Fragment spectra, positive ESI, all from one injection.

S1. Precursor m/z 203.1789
67.055 ... 13 C5H7+ loss of C10H16
79.054 ... 11 C6H7+ loss of C9H16
81.070 ... 14 C6H9+ loss of C9H14
91.054 ... 52 C7H7+ loss of C8H16
93.070 ... 9 C7H9+ loss of C8H14
95.085 ... 10 C7H11+ loss of C8H12
105.070 ... 42 C8H9+ loss of C7H14
107.085 ... 12 C8H11+ loss of C7H12
111.968 ... 11
112.967 ... 14
119.085 ... 79 C9H11+ loss of C6H12
121.101 ... 14 C9H13+ loss of C6H10
133.101 ... 60 C10H13+ loss of C5H10
147.117 ... 33 C11H15+ loss of C4H8
161.132 ... 20 C12H17+ loss of C3H6
172.101 ... 17
181.106 ... 9
203.179 ... 100 C15H23+ precursor
-> Composition C15H23+; not identified further. (p = 1.00). Observed at 7.4 min.

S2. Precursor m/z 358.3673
57.011 ... 2
57.038 ... 2
88.076 ... 12 C4H10NO+
90.977 ... 2
106.086 ... 5 C4H12NO2+
117.127 ... 3 C7H17O+
198.147 ... 2
340.356 ... 3 C22H46NO+ loss of H2O
358.367 ... 100 C22H48NO2+ precursor
-> Composition C22H48NO2+; not identified further. (p = 1.00). Observed at 7.1 min.
Possible structures (probability): behenic-acid, CCCCCCCCCCCCCCCCCCCCCC(=O)O as [M+NH4]+: 30% | Stearyldiethanolamine, CCCCCCCCCCCCCCCCCCN(CCO)CCO as [M+H]+: 7% | something else: 63%

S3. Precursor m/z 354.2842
51.998 ... 2
59.049 ... 13 C3H7O+
83.943 ... 2
87.044 ... 12 C4H7O2+
101.096 ... 3
103.075 ... 100 C5H11O2+
104.078 ... 3
113.116 ... 2
119.070 ... 3
123.027 ... 3
139.970 ... 3
-> Ion C17H40NO6+, likely [M+NH4]+ of C17H36O6; structure open. Likely class: Organooxygen compounds. (p = 0.93). Observed at 5.7 min.
Possible structures for C17H36O6 [M+NH4]+ (probability): CCCCOCCOCCOCOCCOCCOCCCC: 42% | something else: 58%

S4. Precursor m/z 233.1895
57.070 ... 5 C4H9+ loss of C12H16O
67.935 ... 1
83.049 ... 2 C5H7O+ loss of C11H18
84.960 ... 11
102.971 ... 2
133.065 ... 15 C9H9O+ loss of C7H16
155.116 ... 1
182.913 ... 1
194.911 ... 2
202.918 ... 1
212.922 ... 2
217.159 ... 10 C15H21O+ loss of CH4
233.190 ... 100 C16H25O+ precursor
-> Ion C16H25O+, likely [M+H]+ of C16H24O; structure open. (p = 0.94). Observed at 6.9 min.
Possible structures for C16H24O [M+H]+ (probability): p-Octylacetophenone, CCCCCCCCc1ccc(C(C)=O)cc1: 48% | something else: 52%

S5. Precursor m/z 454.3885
60.081 ... 12 C3H10N+
85.028 ... 100 C4H5O2+
103.075 ... 2
111.939 ... 2
113.839 ... 2
144.102 ... 3
209.940 ... 3
454.389 ... 38 C27H52NO4+ precursor
-> Composition C27H52NO4+; not identified further. Likely class: Fatty Acyls. (p = 1.00). Observed at 7.6 min.

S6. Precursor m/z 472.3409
60.081 ... 34 C3H10N+
67.055 ... 23 C5H7+
79.054 ... 18 C6H7+
81.070 ... 16 C6H9+
85.028 ... 100 C4H5O2+
91.054 ... 16 C7H7+
93.070 ... 32 C7H9+
95.086 ... 20 C7H11+
105.070 ... 15 C8H9+
117.070 ... 6 C9H9+
119.085 ... 14 C9H11+
121.101 ... 9 C9H13+
131.085 ... 9 C10H11+
133.101 ... 10 C10H13+
144.101 ... 8 C7H14NO2+
299.680 ... 4
413.146 ... 5
472.342 ... 87 C29H46NO4+ precursor
-> Composition C29H46NO4+; not identified further. Likely class: Fatty Acyls. (p = 1.00). Observed at 6.5 min.

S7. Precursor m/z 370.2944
60.045 ... 28 C2H6NO+
67.054 ... 2
69.070 ... 3
88.039 ... 15 C3H6NO2+
95.085 ... 3
106.050 ... 100 C3H8NO3+
109.102 ... 2
250.764 ... 2
280.900 ... 2
352.280 ... 2
370.293 ... 3 C21H40NO4+ precursor
-> Composition C21H40NO4+; not identified further. Likely class: Carboxylic acids and derivatives. (p = 1.00). Observed at 7.1 min.

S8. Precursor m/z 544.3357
55.055 ... 3
57.070 ... 3
67.054 ... 3
69.070 ... 8 C5H9+
81.070 ... 6 C6H9+
83.085 ... 8 C6H11+
86.096 ... 36 C5H12N+
95.085 ... 7 C7H11+
97.101 ... 5 C7H13+
104.107 ... 8 C5H14NO+
109.101 ... 4
121.101 ... 4 C9H13+
135.116 ... 4
146.981 ... 100 C2H5NaO4P+
339.289 ... 29 C21H39O3+
485.263 ... 33 C23H43NaO7P+ loss of C3H9N
486.265 ... 4
544.337 ... 12 C26H52NNaO7P+ precursor
-> Composition C26H52NNaO7P+; not identified further. (p = 0.99). Observed at 6.3 min.

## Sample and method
Sample origin: Mus musculus
Acquired on: Q Exactive
Study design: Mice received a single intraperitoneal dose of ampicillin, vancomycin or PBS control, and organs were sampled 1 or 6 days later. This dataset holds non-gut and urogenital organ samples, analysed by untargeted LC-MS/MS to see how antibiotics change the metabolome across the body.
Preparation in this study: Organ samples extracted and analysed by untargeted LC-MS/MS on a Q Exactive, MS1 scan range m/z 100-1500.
Material: brain
Sex: female
Data set: ABX 3D Mouse Plates 22-28
